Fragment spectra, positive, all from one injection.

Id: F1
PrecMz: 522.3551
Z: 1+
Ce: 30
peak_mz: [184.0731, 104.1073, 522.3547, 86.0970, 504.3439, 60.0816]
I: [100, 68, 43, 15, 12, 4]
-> LPC 18:1, C26H52NO7P, [M+H]+; lysophosphatidylcholine by its class-specific fragments. tR 584 s.
Fragment ions: 60.0816: C3H10N+ | 86.0970: C5H12N+ | 104.1073: C5H14NO+ | 184.0731: C5H15NO4P+ | 522.3547: C26H53NO7P+ (precursor)

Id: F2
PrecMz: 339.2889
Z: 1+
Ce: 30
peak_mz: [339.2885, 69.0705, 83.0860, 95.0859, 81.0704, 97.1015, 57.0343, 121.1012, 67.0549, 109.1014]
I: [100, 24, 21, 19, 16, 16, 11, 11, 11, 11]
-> Ion formula C21H39O3+; adduct and structure open. Likely class: Glycerolipids. tR 573 s.
Fragment ions: 57.0343: C3H5O+ | 67.0549: C5H7+ | 69.0705: C5H9+ | 81.0704: C6H9+ | 83.0860: C6H11+ | 95.0859: C7H11+ | 97.1015: C7H13+ | 109.1014: C8H13+ | 121.1012: C9H13+ | 339.2885: C21H39O3+ (precursor)

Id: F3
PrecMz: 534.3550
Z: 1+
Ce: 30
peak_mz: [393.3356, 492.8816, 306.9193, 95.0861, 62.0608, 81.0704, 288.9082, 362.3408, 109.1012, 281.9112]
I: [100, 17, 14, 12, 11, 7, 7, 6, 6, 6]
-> Level 3: LPE 22:2 | C27H52NO7P | [M+H]+. The chain is known only by its carbons and double bonds. tR 649 s.
Fragment ions: 62.0608: C2H8NO+ | 81.0704: C6H9+ | 95.0861: C7H11+ | 109.1012: C8H13+

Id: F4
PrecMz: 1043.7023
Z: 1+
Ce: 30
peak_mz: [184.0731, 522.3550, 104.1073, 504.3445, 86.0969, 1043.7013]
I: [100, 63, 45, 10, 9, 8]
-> Ion formula C52H105N2O14P2+; adduct and structure open. tR 576 s.
Fragment ions: 86.0969: C5H12N+ | 104.1073: C5H14NO+ | 184.0731: C5H15NO4P+ | 504.3445: C30H48O6+• | 1043.7013: C52H105N2O14P2+ (precursor)

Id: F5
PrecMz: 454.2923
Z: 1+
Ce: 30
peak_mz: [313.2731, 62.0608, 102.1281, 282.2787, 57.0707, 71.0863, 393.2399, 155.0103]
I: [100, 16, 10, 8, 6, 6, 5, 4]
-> lysophosphatidylethanolamine; LPE 16:0; C21H44NO7P; [M+H]+. tR 575 s.
Fragment ions: 57.0707: C4H9+ | 62.0608: C2H8NO+ | 71.0863: C5H11+ | 102.1281: C6H16N+ | 155.0103: C3H8O5P+ | 393.2399: C19H38O6P+ loss of C2H7NO

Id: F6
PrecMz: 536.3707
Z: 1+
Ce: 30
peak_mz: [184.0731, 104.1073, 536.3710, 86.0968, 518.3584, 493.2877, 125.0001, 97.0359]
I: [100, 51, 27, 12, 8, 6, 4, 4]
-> Lipid: LPC 19:1 (C27H54NO7P, [M+H]+). tR 601 s.
Fragment ions: 86.0968: C5H12N+ | 104.1073: C5H14NO+ | 125.0001: C2H6O4P+ | 184.0731: C5H15NO4P+ | 536.3710: C27H55NO7P+ (precursor)

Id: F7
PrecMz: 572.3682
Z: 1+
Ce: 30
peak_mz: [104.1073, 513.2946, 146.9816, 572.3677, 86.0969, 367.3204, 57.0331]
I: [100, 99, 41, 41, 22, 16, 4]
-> C28H56NNaO7P+; most likely C28H56NO7P as [M+Na]+. No structure assigned. Likely class: Glycerophospholipids. tR 626 s.
Fragment ions: 57.0331: C3H5O+ | 86.0969: C5H12N+ | 104.1073: C5H14NO+ | 146.9816: C2H5NaO4P+ | 572.3677: C28H56NNaO7P+ (precursor)

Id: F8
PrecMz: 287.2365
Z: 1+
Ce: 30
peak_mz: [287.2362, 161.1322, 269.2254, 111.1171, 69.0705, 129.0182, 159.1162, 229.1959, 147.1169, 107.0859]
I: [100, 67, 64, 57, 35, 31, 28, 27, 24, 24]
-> Ion formula C20H31O+; adduct and structure open. tR 622 s.
Fragment ions: 69.0705: C5H9+ | 107.0859: C8H11+ | 111.1171: C8H15+ | 147.1169: C11H15+ | 161.1322: C12H17+ | 229.1959: C17H25+ loss of C3H6O | 287.2362: C20H31O+ (precursor)

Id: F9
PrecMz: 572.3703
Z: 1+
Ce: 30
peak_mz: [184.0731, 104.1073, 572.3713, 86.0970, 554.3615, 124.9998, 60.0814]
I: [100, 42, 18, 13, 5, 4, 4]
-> Level 3: LPC 22:4 | C30H54NO7P | [M+H]+. tR 587 s.
Fragment ions: 60.0814: C3H10N+ | 86.0970: C5H12N+ | 104.1073: C5H14NO+ | 124.9998: C2H6O4P+ | 184.0731: C5H15NO4P+ | 554.3615: C30H53NO6P+ loss of H2O | 572.3713: C30H55NO7P+ (precursor)

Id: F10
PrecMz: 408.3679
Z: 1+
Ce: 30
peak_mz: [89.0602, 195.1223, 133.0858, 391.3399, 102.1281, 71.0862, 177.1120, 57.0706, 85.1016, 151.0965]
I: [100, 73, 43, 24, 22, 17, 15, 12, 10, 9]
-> Ion formula C22H50NO5+; adduct and structure open. tR 622 s.
Fragment ions: 57.0706: C4H9+ | 71.0862: C5H11+ | 85.1016: C6H13+ | 151.0965: C6H15O4+ | 195.1223: C8H19O5+

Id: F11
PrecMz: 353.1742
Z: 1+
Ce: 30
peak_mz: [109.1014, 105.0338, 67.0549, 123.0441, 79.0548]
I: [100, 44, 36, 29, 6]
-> C22H25O4+; most likely C22H24O4 as [M+H]+. No structure assigned. Likely class: Benzene and substituted derivatives. tR 571 s.
Fragment ions: 67.0549: C5H7+ | 79.0548: C6H7+ | 105.0338: C7H5O+ | 109.1014: C8H13+ | 123.0441: C7H7O2+
Chance of each structure for C22H24O4 [M+H]+: [4-(benzoyloxymethyl)cyclohexyl]methyl benzoate, O=C(OCC1CCC(COC(=O)c2ccccc2)CC1)c1ccccc1 0.21 | O=C(OCC1CCCCC1COC(=O)c1ccccc1)c1ccccc1 (in silico) 0.05 | [3-(benzoyloxymethyl)cyclohexyl]methyl benzoate, O=C(OCC1CCCC(COC(=O)c2ccccc2)C1)c1ccccc1 0.04 | something else 0.70

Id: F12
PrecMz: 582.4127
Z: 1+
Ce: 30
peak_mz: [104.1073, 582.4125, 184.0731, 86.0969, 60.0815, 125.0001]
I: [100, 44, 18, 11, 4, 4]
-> Ion formula C29H61NO8P+; adduct and structure open. Likely class: Glycerophospholipids. tR 603 s.
Fragment ions: 60.0815: C3H10N+ | 86.0969: C5H12N+ | 104.1073: C5H14NO+ | 125.0001: C2H6O4P+ | 184.0731: C5H15NO4P+ | 582.4125: C29H61NO8P+ (precursor)

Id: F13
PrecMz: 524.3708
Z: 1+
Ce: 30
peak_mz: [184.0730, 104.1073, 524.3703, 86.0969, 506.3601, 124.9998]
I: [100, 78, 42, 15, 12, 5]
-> Level 3: LPC 18:0 | C26H54NO7P | [M+H]+. Branching and the place of the chain on the backbone are not determined. tR 616 s.
Fragment ions: 86.0969: C5H12N+ | 104.1073: C5H14NO+ | 124.9998: C2H6O4P+ | 184.0730: C5H15NO4P+ | 524.3703: C26H55NO7P+ (precursor)

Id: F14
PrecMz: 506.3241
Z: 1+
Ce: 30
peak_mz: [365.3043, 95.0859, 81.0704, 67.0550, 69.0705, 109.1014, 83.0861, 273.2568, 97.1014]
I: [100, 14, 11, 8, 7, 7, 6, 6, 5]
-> Fragments are those of a lysophosphatidylethanolamine. Mass fits LPE 20:2, C25H48NO7P, as [M+H]+. tR 602 s.
Fragment ions: 67.0550: C5H7+ | 69.0705: C5H9+ | 81.0704: C6H9+ | 83.0861: C6H11+ | 95.0859: C7H11+ | 97.1014: C7H13+ | 109.1014: C8H13+

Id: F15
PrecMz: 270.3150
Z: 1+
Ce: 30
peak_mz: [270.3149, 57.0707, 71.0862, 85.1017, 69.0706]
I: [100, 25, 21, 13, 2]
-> Ion formula C18H40N+; adduct and structure open. Likely class: Organonitrogen compounds. tR 571 s.
Fragment ions: 57.0707: C4H9+ | 69.0706: C5H9+ | 71.0862: C5H11+ | 85.1017: C6H13+ | 270.3149: C18H40N+ (precursor)

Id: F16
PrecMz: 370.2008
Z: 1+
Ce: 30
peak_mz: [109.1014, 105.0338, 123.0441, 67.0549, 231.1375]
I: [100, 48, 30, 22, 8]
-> Ion formula C22H28NO4+; adduct and structure open. Likely class: Benzene and substituted derivatives. tR 578 s.
Fragment ions: 67.0549: C5H7+ | 105.0338: C7H5O+ | 109.1014: C8H13+ | 123.0441: C7H7O2+

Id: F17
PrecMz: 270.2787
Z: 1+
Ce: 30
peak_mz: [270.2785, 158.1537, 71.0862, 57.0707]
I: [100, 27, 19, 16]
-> C17H36NO+; most likely C17H35NO as [M+H]+. No structure assigned. tR 618 s.
Fragment ions: 57.0707: C4H9+ | 71.0862: C5H11+ | 158.1537: C9H20NO+ | 270.2785: C17H36NO+ (precursor)
Chance of each structure for C17H35NO [M+H]+: N,N-bis(2-ethylhexyl)formamide, CCCCC(CC)CN(C=O)CC(CC)CCCC 0.28 | N,N-dioctylformamide, CCCCCCCCN(C=O)CCCCCCCC 0.06 | N-octylnonanamide, CCCCCCCCNC(=O)CCCCCCCC 0.04 | something else 0.62

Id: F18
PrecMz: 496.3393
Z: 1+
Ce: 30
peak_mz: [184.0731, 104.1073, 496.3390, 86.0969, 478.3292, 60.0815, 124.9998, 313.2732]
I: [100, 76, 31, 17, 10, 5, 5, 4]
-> Lipid: LPC 16:0 (C24H50NO7P, [M+H]+). Branching and the place of the chain on the backbone are not determined. tR 571 s.
Fragment ions: 60.0815: C3H10N+ | 86.0969: C5H12N+ | 104.1073: C5H14NO+ | 124.9998: C2H6O4P+ | 184.0731: C5H15NO4P+ | 478.3292: C24H49NO6P+ loss of H2O | 496.3390: C24H51NO7P+ (precursor)

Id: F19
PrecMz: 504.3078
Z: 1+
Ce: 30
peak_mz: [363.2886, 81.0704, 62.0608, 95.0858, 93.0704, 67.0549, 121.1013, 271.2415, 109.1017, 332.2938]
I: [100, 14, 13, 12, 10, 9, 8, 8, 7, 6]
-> Level 3: LPE 20:3 | C25H46NO7P | [M+H]+. tR 580 s.
Fragment ions: 62.0608: C2H8NO+ | 67.0549: C5H7+ | 81.0704: C6H9+ | 93.0704: C7H9+ | 95.0858: C7H11+ | 109.1017: C8H13+ | 121.1013: C9H13+

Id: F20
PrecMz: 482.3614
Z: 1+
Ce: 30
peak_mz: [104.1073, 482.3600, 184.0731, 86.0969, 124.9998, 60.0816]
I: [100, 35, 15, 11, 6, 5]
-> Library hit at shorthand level: LPC O-16:0 | C24H52NO6P | [M+H]+. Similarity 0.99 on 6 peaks. tR 597 s.
Fragment ions: 60.0816: C3H10N+ | 86.0969: C5H12N+ | 104.1073: C5H14NO+ | 124.9998: C2H6O4P+ | 184.0731: C5H15NO4P+ | 482.3600: C24H53NO6P+ (precursor)

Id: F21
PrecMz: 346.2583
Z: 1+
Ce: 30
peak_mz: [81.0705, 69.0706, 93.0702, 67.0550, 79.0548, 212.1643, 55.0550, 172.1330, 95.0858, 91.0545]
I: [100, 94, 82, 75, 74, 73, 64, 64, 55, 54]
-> Ion formula C18H36NO5+; adduct and structure open. tR 589 s.
Fragment ions: 55.0550: C4H7+ | 67.0550: C5H7+ | 69.0706: C5H9+ | 79.0548: C6H7+ | 81.0705: C6H9+ | 91.0545: C7H7+ | 93.0702: C7H9+ | 95.0858: C7H11+ | 172.1330: C9H18NO2+ | 212.1643: C12H22NO2+

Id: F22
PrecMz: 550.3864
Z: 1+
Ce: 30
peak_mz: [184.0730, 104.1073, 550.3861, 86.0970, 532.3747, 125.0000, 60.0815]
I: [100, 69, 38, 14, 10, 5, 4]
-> Level 3: LPC 20:1 | C28H56NO7P | [M+H]+. tR 633 s.
Fragment ions: 60.0815: C3H10N+ | 86.0970: C5H12N+ | 104.1073: C5H14NO+ | 125.0000: C2H6O4P+ | 184.0730: C5H15NO4P+ | 550.3861: C28H57NO7P+ (precursor)

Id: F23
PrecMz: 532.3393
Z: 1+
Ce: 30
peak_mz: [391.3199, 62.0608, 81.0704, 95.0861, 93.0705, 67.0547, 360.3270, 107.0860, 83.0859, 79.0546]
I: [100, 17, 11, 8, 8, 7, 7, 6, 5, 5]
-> [M+H]+ of LPE 22:3, C27H50NO7P (rule-based lipid annotation). tR 626 s.
Fragment ions: 62.0608: C2H8NO+ | 67.0547: C5H7+ | 79.0546: C6H7+ | 81.0704: C6H9+ | 83.0859: C6H11+ | 93.0705: C7H9+ | 95.0861: C7H11+ | 107.0860: C8H11+ | 360.3270: C24H42NO+

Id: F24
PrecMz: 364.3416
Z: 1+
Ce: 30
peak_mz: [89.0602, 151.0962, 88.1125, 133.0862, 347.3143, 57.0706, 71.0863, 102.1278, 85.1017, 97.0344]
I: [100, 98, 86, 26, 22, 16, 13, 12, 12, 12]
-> Ion formula C20H46NO4+; adduct and structure open. tR 635 s.
Fragment ions: 57.0706: C4H9+ | 71.0863: C5H11+ | 85.1017: C6H13+ | 151.0962: C6H15O4+

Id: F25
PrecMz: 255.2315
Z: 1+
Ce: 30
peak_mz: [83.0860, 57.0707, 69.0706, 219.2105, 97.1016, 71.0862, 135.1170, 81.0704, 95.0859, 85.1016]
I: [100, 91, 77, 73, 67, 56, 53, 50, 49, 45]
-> Ion formula C16H31O2+; adduct and structure open. Likely class: Fatty Acyls. tR 611 s.
Fragment ions: 57.0707: C4H9+ | 69.0706: C5H9+ | 71.0862: C5H11+ | 81.0704: C6H9+ | 83.0860: C6H11+ | 85.1016: C6H13+ | 95.0859: C7H11+ | 97.1016: C7H13+ | 135.1170: C10H15+ | 219.2105: C16H27+ loss of 2 H2O

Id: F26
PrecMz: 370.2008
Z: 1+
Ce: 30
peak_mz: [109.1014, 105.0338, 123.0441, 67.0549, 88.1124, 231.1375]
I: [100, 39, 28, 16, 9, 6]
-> Ion formula C22H28NO4+; adduct and structure open. Likely class: Benzene and substituted derivatives. tR 633 s.
Fragment ions: 67.0549: C5H7+ | 105.0338: C7H5O+ | 109.1014: C8H13+ | 123.0441: C7H7O2+

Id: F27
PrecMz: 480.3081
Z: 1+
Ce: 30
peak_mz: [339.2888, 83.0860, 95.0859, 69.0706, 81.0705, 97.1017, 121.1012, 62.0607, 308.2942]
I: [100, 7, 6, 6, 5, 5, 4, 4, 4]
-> LPE 18:1, C23H46NO7P, [M+H]+; lysophosphatidylethanolamine by its class-specific fragments. tR 581 s.
Fragment ions: 62.0607: C2H8NO+ | 69.0706: C5H9+ | 81.0705: C6H9+ | 83.0860: C6H11+ | 95.0859: C7H11+ | 97.1017: C7H13+ | 121.1012: C9H13+

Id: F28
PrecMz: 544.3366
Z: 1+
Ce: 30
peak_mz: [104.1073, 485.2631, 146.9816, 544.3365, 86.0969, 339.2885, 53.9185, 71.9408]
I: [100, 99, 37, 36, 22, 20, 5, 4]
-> Lipid LPC 18:1 (C26H52NO7P, [M+Na]+), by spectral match. tR 578 s.
Fragment ions: 86.0969: C5H12N+ | 104.1073: C5H14NO+ | 146.9816: C2H5NaO4P+ | 339.2885: C19H40NaO3+ | 544.3365: C26H52NNaO7P+ (precursor)

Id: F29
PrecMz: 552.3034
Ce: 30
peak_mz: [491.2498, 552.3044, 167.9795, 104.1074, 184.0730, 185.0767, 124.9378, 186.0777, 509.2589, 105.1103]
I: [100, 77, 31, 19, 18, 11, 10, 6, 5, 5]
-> No annotation. tR 640 s.

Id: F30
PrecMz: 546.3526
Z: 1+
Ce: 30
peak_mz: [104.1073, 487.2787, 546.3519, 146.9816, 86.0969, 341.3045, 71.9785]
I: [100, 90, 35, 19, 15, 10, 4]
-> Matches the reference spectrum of LPC 18:0: C26H54NO7P, ion [M+Na]+. (lysophosphatidylcholine). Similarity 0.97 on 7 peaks. tR 625 s.
Fragment ions: 86.0969: C5H12N+ | 104.1073: C5H14NO+ | 146.9816: C2H5NaO4P+ | 546.3519: C26H54NNaO7P+ (precursor)

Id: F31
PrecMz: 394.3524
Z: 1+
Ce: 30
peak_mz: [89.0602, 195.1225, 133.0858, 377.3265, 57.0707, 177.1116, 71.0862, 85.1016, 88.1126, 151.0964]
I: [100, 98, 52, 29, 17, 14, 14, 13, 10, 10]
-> C21H48NO5+; most likely C21H44O5 as [M+NH4]+. No structure assigned. Likely class: Organooxygen compounds. tR 596 s.
Fragment ions: 57.0707: C4H9+ | 71.0862: C5H11+ | 85.1016: C6H13+ | 151.0964: C6H15O4+ | 195.1225: C8H19O5+ | 377.3265: C21H45O5+ loss of NH3
Chance of each structure for C21H44O5 [M+NH4]+: 2-[2-[2-(2-tridecoxyethoxy)ethoxy]ethoxy]ethanol, CCCCCCCCCCCCCOCCOCCOCCOCCO 0.30 | 2-[2-[2-[2-(11-methyldodecoxy)ethoxy]ethoxy]ethoxy]ethanol, CC(C)CCCCCCCCCCOCCOCCOCCOCCO 0.05 | something else 0.65

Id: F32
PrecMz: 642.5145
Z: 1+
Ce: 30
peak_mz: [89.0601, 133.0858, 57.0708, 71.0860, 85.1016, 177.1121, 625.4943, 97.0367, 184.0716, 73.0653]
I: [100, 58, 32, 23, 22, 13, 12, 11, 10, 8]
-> C33H72NO10+; most likely C33H68O10 as [M+NH4]+. No structure assigned. tR 620 s.
Fragment ions: 57.0708: C4H9+ | 71.0860: C5H11+ | 73.0653: C4H9O+ | 85.1016: C6H13+ | 89.0601: C4H9O2+ | 133.0858: C6H13O3+ | 177.1121: C8H17O4+
Chance of each structure for C33H68O10 [M+NH4]+: CCCCCCCCCCCCCCCOCCOCCOCCOCCOCCOCCOCCOCCOCCO 0.30 | something else 0.70

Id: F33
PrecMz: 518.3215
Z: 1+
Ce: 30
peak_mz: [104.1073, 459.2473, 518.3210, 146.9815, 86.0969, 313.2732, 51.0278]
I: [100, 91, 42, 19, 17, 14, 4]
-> Lipid LPC 16:0 (C24H50NO7P, [M+Na]+), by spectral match. The spectrum gives chain length, not branching or attachment site. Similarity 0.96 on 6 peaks. tR 572 s.
Fragment ions: 86.0969: C5H12N+ | 104.1073: C5H14NO+ | 146.9815: C2H5NaO4P+ | 518.3210: C24H50NNaO7P+ (precursor)

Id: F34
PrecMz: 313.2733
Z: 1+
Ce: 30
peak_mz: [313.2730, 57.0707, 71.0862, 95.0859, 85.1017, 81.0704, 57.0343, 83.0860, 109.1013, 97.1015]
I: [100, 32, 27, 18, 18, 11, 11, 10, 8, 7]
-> Lipid MG 16:0 (C19H38O4, [M+H-H2O]+); chains and positions are not fixed. tR 632 s.
Fragment ions: 57.0343: C3H5O+ | 57.0707: C4H9+ | 71.0862: C5H11+ | 81.0704: C6H9+ | 83.0860: C6H11+ | 85.1017: C6H13+ | 95.0859: C7H11+ | 97.1015: C7H13+ | 109.1013: C8H13+ | 313.2730: C19H37O3+ (precursor)

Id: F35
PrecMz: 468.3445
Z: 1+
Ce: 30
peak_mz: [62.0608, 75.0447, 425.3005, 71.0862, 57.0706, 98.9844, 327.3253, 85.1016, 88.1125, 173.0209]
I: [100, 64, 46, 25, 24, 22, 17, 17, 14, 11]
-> Ion formula C23H51NO6P+; adduct and structure open. Likely class: Glycerophospholipids. tR 649 s.
Fragment ions: 57.0706: C4H9+ | 62.0608: C2H8NO+ | 71.0862: C5H11+ | 75.0447: C3H7O2+ | 85.1016: C6H13+ | 88.1125: C5H14N+ | 98.9844: H4O4P+ | 173.0209: C3H10O6P+

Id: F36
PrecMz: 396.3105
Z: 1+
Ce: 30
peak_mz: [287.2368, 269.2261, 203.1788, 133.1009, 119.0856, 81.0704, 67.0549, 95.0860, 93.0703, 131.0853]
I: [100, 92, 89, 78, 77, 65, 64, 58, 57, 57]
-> Ion formula C23H42NO4+; adduct and structure open. tR 612 s.
Fragment ions: 67.0549: C5H7+ | 81.0704: C6H9+ | 93.0703: C7H9+ | 95.0860: C7H11+ | 119.0856: C9H11+ | 131.0853: C10H11+ | 133.1009: C10H13+ | 269.2261: C20H29+ | 287.2368: C20H31O+

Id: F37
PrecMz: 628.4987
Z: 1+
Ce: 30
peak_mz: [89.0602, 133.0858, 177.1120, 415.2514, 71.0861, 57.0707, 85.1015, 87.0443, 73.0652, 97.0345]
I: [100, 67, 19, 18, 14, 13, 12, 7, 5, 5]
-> C32H70NO10+; most likely C32H66O10 as [M+NH4]+. No structure assigned. Likely class: Organooxygen compounds. tR 592 s.
Fragment ions: 57.0707: C4H9+ | 71.0861: C5H11+ | 73.0652: C4H9O+ | 85.1015: C6H13+ | 87.0443: C4H7O2+ | 89.0602: C4H9O2+ | 133.0858: C6H13O3+ | 177.1120: C8H17O4+
Chance of each structure for C32H66O10 [M+NH4]+: CCCCCCCCCCCCCCOCCOCCOCCOCCOCCOCCOCCOCCOCCO 0.50 | something else 0.50

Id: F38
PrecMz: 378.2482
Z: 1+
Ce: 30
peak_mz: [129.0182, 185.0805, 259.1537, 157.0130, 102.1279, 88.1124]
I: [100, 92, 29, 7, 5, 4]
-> Ion formula C18H36NO7+; adduct and structure open. Likely class: Carboxylic acids and derivatives. tR 639 s.
Fragment ions: 129.0182: C5H5O4+ | 157.0130: C6H5O5+ | 185.0805: C9H13O4+

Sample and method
Sample origin: Mus musculus
Mass spectrometer: Thermo Q Exactive Plus Orbitrap
Material: Neuro2A cells
Strain: N2A Piezo1 knockout cell line
Time: 48 hours after transfection
Method: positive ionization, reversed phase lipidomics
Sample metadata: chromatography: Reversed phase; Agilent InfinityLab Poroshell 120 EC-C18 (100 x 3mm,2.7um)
Data set: Analysis of lipid profiles of N2A-Pz1-KO cells expressing tdTOMATO-vector (mock), TMEM120A, or TMEM120B
